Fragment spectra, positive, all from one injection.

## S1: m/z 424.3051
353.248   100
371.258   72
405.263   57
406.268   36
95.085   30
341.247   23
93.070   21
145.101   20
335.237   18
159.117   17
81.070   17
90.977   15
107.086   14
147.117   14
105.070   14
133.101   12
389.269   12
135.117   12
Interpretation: C24H42NO5+; most likely C24H38O5 as [M+NH4]+. No structure assigned. Class: Steroids and steroid derivatives. Confidence 0.93. Eluted at 4.8 min.
Structure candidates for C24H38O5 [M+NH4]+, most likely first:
  0.16 3-Dehydrocholic acid, CC(CCC(=O)O)C1CCC2C3C(O)CC4CC(=O)CCC4(C)C3CC(O)C12C
  0.84 none of these
Peak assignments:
  81.070 C6H9+
  93.070 C7H9+
  95.085 C7H11+
  105.070 C8H9+
  107.086 C8H11+
  133.101 C10H13+
  135.117 C10H15+
  145.101 C11H13+
  147.117 C11H15+
  159.117 C12H15+
  335.237 C24H31O+ (H11NO4 lost)
  341.247 C23H33O2+ (CH9NO3 lost)
  353.248 C24H33O2+ (H9NO3 lost)
  371.258 C24H35O3+ (2 H2O + NH3 lost)
  389.269 C24H37O4+ (H2O + NH3 lost)

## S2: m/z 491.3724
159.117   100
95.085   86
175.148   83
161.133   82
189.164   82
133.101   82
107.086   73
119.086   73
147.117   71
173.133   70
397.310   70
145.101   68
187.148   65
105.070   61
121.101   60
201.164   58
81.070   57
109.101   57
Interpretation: C30H51O5+; most likely C30H50O5 as [M+H]+. No structure assigned. Class: Prenol lipids. Confidence 0.88. Eluted at 5.0 min.
Peak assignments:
  81.070 C6H9+
  95.085 C7H11+
  105.070 C8H9+
  107.086 C8H11+
  109.101 C8H13+
  119.086 C9H11+
  121.101 C9H13+
  133.101 C10H13+
  145.101 C11H13+
  147.117 C11H15+
  159.117 C12H15+
  161.133 C12H17+
  173.133 C13H17+
  175.148 C13H19+
  187.148 C14H19+
  189.164 C14H21+
  201.164 C15H21+
  397.310 C27H41O2+ (C3H10O3 lost)

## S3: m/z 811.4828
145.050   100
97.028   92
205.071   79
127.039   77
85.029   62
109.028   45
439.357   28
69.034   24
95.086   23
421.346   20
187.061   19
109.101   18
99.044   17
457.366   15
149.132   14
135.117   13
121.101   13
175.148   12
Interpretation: C43H71O14+; most likely C43H70O14 as [M+H]+. No structure assigned. Class: Prenol lipids. Confidence 0.99. Eluted at 5.0 min.
Peak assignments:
  69.034 C4H5O+
  85.029 C4H5O2+
  95.086 C7H11+
  97.028 C5H5O2+
  99.044 C5H7O2+
  109.028 C6H5O2+
  109.101 C8H13+
  121.101 C9H13+
  127.039 C6H7O3+
  135.117 C10H15+
  145.050 C6H9O4+
  149.132 C11H17+
  175.148 C13H19+
  187.061 C8H11O5+
  205.071 C8H13O6+
  421.346 C30H45O+
  439.357 C30H47O2+
  457.366 C30H49O3+

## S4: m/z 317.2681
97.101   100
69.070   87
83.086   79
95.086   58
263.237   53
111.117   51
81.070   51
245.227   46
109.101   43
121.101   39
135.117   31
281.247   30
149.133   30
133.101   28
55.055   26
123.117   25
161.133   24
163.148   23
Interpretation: C18H37O4+; most likely C18H36O4 as [M+H]+. No structure assigned. Class: Fatty Acyls. Confidence 0.98. Eluted at 5.1 min.
Peak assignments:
  55.055 C4H7+
  69.070 C5H9+
  81.070 C6H9+
  83.086 C6H11+
  95.086 C7H11+
  97.101 C7H13+
  109.101 C8H13+
  111.117 C8H15+
  121.101 C9H13+ (C9H24O4 lost)
  123.117 C9H15+ (C9H22O4 lost)
  133.101 C10H13+ (C8H24O4 lost)
  135.117 C10H15+ (C8H22O4 lost)
  149.133 C11H17+ (C7H20O4 lost)
  161.133 C12H17+ (C6H20O4 lost)
  163.148 C12H19+ (C6H18O4 lost)
  245.227 C18H29+ (H8O4 lost)
  263.237 C18H31O+ (3 H2O lost)
  281.247 C18H33O2+ (2 H2O lost)

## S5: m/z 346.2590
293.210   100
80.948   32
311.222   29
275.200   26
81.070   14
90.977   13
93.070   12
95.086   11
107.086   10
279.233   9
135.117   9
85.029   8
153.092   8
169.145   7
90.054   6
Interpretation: C18H36NO5+; most likely C18H32O5 as [M+NH4]+. No structure assigned. Confidence 0.95. Eluted at 5.2 min.
Peak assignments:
  81.070 C6H9+
  85.029 C4H5O2+
  93.070 C7H9+
  95.086 C7H11+
  107.086 C8H11+
  135.117 C10H15+
  153.092 C9H13O2+ (C9H23NO3 lost)
  275.200 C18H27O2+ (H9NO3 lost)
  293.210 C18H29O3+ (2 H2O + NH3 lost)
  311.222 C18H31O4+ (H2O + NH3 lost)

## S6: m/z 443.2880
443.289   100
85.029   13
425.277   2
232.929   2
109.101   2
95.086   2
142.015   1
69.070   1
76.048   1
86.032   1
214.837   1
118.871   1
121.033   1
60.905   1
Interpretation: Composition C24H40N2NaO4+; not identified further. Another ion of the same compound would help confirm this. Confidence 0.90. Eluted at 5.2 min.
Peak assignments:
  69.070 C5H9+
  85.029 C4H5O2+
  95.086 C7H11+
  109.101 C8H13+
  425.277 C24H38N2NaO3+ (H2O lost)
  443.289 precursor

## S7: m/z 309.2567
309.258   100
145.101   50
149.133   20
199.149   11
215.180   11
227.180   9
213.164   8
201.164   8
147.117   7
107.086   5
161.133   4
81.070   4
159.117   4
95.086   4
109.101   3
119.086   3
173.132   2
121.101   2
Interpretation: Composition C23H33+; not identified further. May be an in-source fragment. Confidence 0.94. Eluted at 5.4 min.
Peak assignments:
  81.070 C6H9+
  95.086 C7H11+
  107.086 C8H11+
  109.101 C8H13+
  119.086 C9H11+ (C14H22 lost)
  121.101 C9H13+ (C14H20 lost)
  145.101 C11H13+ (C12H20 lost)
  147.117 C11H15+ (C12H18 lost)
  149.133 C11H17+ (C12H16 lost)
  159.117 C12H15+ (C11H18 lost)
  161.133 C12H17+ (C11H16 lost)
  173.132 C13H17+ (C10H16 lost)
  199.149 C15H19+ (C8H14 lost)
  201.164 C15H21+ (C8H12 lost)
  213.164 C16H21+ (C7H12 lost)
  215.180 C16H23+ (C7H10 lost)
  227.180 C17H23+ (C6H10 lost)
  309.258 precursor

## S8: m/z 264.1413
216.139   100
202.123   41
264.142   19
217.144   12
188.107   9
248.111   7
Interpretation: Level 4: C15H21NOS | [M+H]+. Eluted at 5.6 min.
Peak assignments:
  188.107 C12H14NO+ (C3H8S lost)
  202.123 C13H16NO+ (C2H6S lost)
  216.139 C14H18NO+ (CH4S lost)
  248.111 C14H18NOS+ (CH4 lost)
  264.142 precursor

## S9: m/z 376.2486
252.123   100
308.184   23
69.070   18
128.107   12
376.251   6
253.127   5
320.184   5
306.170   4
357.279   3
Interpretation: Composition C22H34NO4+; not identified further. Confidence 0.97. Eluted at 5.7 min.
Peak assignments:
  69.070 C5H9+
  128.107 C7H14NO+
  252.123 C13H18NO4+ (C9H16 lost)
  320.184 C18H26NO4+ (C4H8 lost)
  376.251 precursor

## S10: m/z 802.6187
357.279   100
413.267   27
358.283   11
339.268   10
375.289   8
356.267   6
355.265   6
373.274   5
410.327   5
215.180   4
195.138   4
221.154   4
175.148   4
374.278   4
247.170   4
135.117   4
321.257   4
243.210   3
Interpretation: Composition C48H84NO8+; not identified further. Another ion of the same compound would help confirm this. Confidence 0.98. Eluted at 5.7 min.
Peak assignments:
  215.180 C16H23+
  339.268 C24H35O+
  355.265 C24H35O2+
  357.279 C24H37O2+
  373.274 C24H37O3+
  375.289 C24H39O3+
  410.327 C24H44NO4+
  413.267 C26H37O4+

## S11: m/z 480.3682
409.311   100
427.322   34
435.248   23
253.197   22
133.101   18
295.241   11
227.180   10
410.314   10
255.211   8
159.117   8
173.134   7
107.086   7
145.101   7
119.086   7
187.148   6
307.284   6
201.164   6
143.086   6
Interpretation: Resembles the [M+NH4]+ spectrum of trihydroxycholestanoic acid (CC(CCCC(C)C1CCC2C3C(O)CC4CC(O)CCC4(C)C3CC(O)C12C)C(=O)O, m/z 468.3684); the precursor differs by +C. So [M+NH4]+ of C28H46O5. Treat the relationship as a lead only. Eluted at 5.8 min.
Peak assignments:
  107.086 C8H11+
  119.086 C9H11+
  133.101 C10H13+
  143.086 C11H11+
  145.101 C11H13+
  159.117 C12H15+
  187.148 C14H19+
  201.164 C15H21+
  227.180 C17H23+
  253.197 C19H25+
  255.211 C19H27+
  409.311 C28H41O2+ (H9NO3 lost)
  427.322 C28H43O3+ (2 H2O + NH3 lost)

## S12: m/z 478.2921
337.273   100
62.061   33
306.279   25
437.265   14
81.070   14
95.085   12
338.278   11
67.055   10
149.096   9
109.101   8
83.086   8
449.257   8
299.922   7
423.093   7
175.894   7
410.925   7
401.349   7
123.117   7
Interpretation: [M+H]+ of LPE 18:2, C23H44NO7P (rule-based lipid annotation). Eluted at 6.0 min.
Peak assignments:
  62.061 C2H8NO+
  67.055 C5H7+
  81.070 C6H9+
  83.086 C6H11+
  95.085 C7H11+
  109.101 C8H13+
  123.117 C9H15+
  149.096 C10H13O+
  306.279 C20H36NO+ (C3H9O6P lost)
  337.273 C21H37O3+ (C2H8NO4P lost)
  437.265 C21H42O7P+ (C2H3N lost)

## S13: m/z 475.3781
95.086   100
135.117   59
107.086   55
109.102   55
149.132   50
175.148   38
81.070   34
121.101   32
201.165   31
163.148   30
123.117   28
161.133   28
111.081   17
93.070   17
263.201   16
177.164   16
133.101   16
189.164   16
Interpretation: Composition C30H51O4+; not identified further. Class: Prenol lipids. Confidence 1.00. Eluted at 6.1 min.
Peak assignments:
  81.070 C6H9+
  93.070 C7H9+
  95.086 C7H11+
  107.086 C8H11+
  109.102 C8H13+
  111.081 C7H11O+
  121.101 C9H13+
  123.117 C9H15+
  133.101 C10H13+
  135.117 C10H15+
  149.132 C11H17+
  161.133 C12H17+
  163.148 C12H19+
  175.148 C13H19+
  177.164 C13H21+
  189.164 C14H21+
  201.165 C15H21+
  263.201 C17H27O2+

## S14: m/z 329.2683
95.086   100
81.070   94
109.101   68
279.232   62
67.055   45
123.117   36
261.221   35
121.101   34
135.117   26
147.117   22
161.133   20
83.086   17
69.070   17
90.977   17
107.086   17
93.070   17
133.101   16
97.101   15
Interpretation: C19H37O4+; most likely C19H36O4 as [M+H]+. No structure assigned. Confidence 0.86. Eluted at 6.2 min.
Peak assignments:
  67.055 C5H7+
  69.070 C5H9+
  81.070 C6H9+
  83.086 C6H11+
  93.070 C7H9+
  95.086 C7H11+
  97.101 C7H13+
  107.086 C8H11+
  109.101 C8H13+
  121.101 C9H13+
  123.117 C9H15+
  133.101 C10H13+ (C9H24O4 lost)
  135.117 C10H15+ (C9H22O4 lost)
  147.117 C11H15+ (C8H22O4 lost)
  161.133 C12H17+ (C7H20O4 lost)
  261.221 C18H29O+ (CH8O3 lost)
  279.232 C18H31O2+ (CH6O2 lost)

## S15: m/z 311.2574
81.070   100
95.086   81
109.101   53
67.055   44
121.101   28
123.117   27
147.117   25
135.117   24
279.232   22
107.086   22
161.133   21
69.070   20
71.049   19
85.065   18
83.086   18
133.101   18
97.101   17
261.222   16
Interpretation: Composition C19H35O3+; not identified further. Class: Fatty Acyls. Confidence 1.00. Eluted at 6.2 min.
Peak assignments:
  67.055 C5H7+
  69.070 C5H9+
  71.049 C4H7O+
  81.070 C6H9+
  83.086 C6H11+
  85.065 C5H9O+
  95.086 C7H11+
  97.101 C7H13+
  107.086 C8H11+
  109.101 C8H13+
  121.101 C9H13+ (C10H22O3 lost)
  123.117 C9H15+ (C10H20O3 lost)
  133.101 C10H13+ (C9H22O3 lost)
  135.117 C10H15+ (C9H20O3 lost)
  147.117 C11H15+ (C8H20O3 lost)
  161.133 C12H17+ (C7H18O3 lost)
  261.222 C18H29O+ (CH6O2 lost)
  279.232 C18H31O2+ (CH4O lost)

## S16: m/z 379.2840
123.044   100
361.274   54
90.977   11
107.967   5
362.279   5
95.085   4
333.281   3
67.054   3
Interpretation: Composition C23H39O4+; not identified further. Confidence 1.00. Eluted at 6.9 min.
Peak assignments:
  95.085 C7H11+
  123.044 C7H7O2+
  361.274 C23H37O3+ (H2O lost)

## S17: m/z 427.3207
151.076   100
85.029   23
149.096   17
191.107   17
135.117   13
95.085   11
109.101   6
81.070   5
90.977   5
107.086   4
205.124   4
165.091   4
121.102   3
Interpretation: Composition C28H43O3+; not identified further. Class: Prenol lipids. Confidence 1.00. Eluted at 6.9 min.
Structure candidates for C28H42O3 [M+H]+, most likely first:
  0.13 13'-Hydroxy-gamma-tocotrienol, CC(=CCCC(C)=CCCC(C)=CCCC1(C)CCc2cc(O)c(C)c(C)c2O1)CO
  0.03 CC(=CCCC1(C)CCc2cc(O)c(C)c(C)c2O1)CCC=C(C)CCC(=O)C(C)C (in silico)
  0.84 none of these
Peak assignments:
  81.070 C6H9+
  85.029 C4H5O2+
  95.085 C7H11+
  109.101 C8H13+
  135.117 C10H15+
  149.096 C10H13O+
  151.076 C9H11O2+
  191.107 C12H15O2+

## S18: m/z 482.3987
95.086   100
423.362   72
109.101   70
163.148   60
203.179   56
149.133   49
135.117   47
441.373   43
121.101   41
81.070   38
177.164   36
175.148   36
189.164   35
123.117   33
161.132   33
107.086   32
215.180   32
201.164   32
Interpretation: Best ion formula, uncertain: C32H52NO2+. Another ion of the same compound would help confirm this. Confidence 0.82. Eluted at 7.0 min.
Peak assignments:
  81.070 C6H9+
  95.086 C7H11+
  107.086 C8H11+
  109.101 C8H13+
  121.101 C9H13+
  123.117 C9H15+
  135.117 C10H15+
  149.133 C11H17+
  161.132 C12H17+
  163.148 C12H19+
  175.148 C13H19+
  177.164 C13H21+
  189.164 C14H21+
  201.164 C15H21+
  203.179 C15H23+
  215.180 C16H23+
  423.362 C30H47O+ (C2H5NO lost)
  441.373 C30H49O2+ (C2H3N lost)

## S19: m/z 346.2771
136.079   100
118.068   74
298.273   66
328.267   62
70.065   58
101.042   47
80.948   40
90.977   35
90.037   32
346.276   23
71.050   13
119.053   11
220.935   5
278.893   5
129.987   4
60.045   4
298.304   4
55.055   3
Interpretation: C19H40NO2S+; most likely C19H39NO2S as [M+H]+. No structure assigned. Confidence 0.95. Eluted at 7.1 min.
Peak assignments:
  70.065 C4H8N+
  71.050 C4H7O+
  90.037 C3H8NS+
  101.042 C5H9S+
  118.068 C5H12NS+
  119.053 C5H11OS+
  136.079 C5H14NOS+
  298.273 C18H36NO2+ (CH4S lost)
  328.267 C19H38NOS+ (H2O lost)
  346.276 precursor

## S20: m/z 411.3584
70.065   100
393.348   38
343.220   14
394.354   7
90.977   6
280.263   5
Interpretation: Best ion formula, uncertain: C24H47N2O3+. Confidence 0.61. Eluted at 7.2 min.
Peak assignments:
  70.065 C4H8N+
  280.263 C18H34NO+ (C6H13NO2 lost)
  393.348 C24H45N2O2+ (H2O lost)

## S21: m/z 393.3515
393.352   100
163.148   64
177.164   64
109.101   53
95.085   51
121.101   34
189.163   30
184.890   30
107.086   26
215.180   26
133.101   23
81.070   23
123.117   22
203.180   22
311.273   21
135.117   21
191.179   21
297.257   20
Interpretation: Composition C29H45+; not identified further. Confidence 1.00. Eluted at 7.9 min.
Peak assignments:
  81.070 C6H9+
  95.085 C7H11+
  107.086 C8H11+
  109.101 C8H13+
  121.101 C9H13+
  123.117 C9H15+
  133.101 C10H13+
  135.117 C10H15+
  163.148 C12H19+
  177.164 C13H21+
  189.163 C14H21+
  191.179 C14H23+
  203.180 C15H23+ (C14H22 lost)
  215.180 C16H23+ (C13H22 lost)
  297.257 C22H33+ (C7H12 lost)
  311.273 C23H35+ (C6H10 lost)
  393.352 precursor

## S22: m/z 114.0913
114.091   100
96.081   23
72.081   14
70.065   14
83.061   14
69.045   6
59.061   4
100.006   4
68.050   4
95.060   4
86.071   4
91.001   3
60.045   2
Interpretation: Composition C6H12NO+; not identified further. Confidence 0.99. Eluted at 8.9 min.
Peak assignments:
  60.045 C2H6NO+ (C4H6 lost)
  68.050 C4H6N+ (C2H6O lost)
  70.065 C4H8N+ (C2H4O lost)
  72.081 C4H10N+ (C2H2O lost)
  96.081 C6H10N+ (H2O lost)
  114.091 precursor
